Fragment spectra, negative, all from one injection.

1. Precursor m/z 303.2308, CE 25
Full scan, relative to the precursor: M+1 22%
strong (>30%): 303.2306 [precursor]
medium (5-30%): 259.2413 [C19H31- (CO2 lost)]
weak (<5%): 166.9222 205.1943 [C15H25- (C5H6O2 lost)] 248.9229 285.2209 [C20H29O- (H2O lost)] 301.2165
What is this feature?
[M-H]- of FA 20:4, C20H32O2. Eluted at 208 s.

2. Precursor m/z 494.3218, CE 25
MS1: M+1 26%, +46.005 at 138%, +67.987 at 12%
strong (>30%): 297.2776 [C19H37O2- (C5H12NO5P lost)]
medium (5-30%): 196.0358 [C5H11NO5P-]
weak (<5%): 283.2614 297.3166 466.2409
What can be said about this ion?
Fragments are those of a lysophosphatidylethanolamine. Mass fits LPE 19:0, C24H50NO7P, as [M-H]-. Eluted at 209 s.

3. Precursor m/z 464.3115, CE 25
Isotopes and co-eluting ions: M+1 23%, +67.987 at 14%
strong (>30%): 464.3095 [precursor]
medium (5-30%): 96.9583 140.0101 [C2H7NO4P-] 196.0360 [C5H11NO5P-]
weak (<5%): 78.9574 174.9542 191.9437 267.2685 374.0665 403.2592 [C21H40O5P- (C2H7NO lost)]
What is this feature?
Ion formula C23H47NO6P-; adduct and structure open. Likely class: Glycerophospholipids. Eluted at 211 s.

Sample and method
MS platform: Thermo Q Exactive Plus Orbitrap
Sample metadata: method: negative mode, reversed phase C18; run type: pooled QC; material: Liver; chromatography: Reversed phase; ACQUITY UPLC CSH C18 (100 x 2.1mm,1.7um)
Data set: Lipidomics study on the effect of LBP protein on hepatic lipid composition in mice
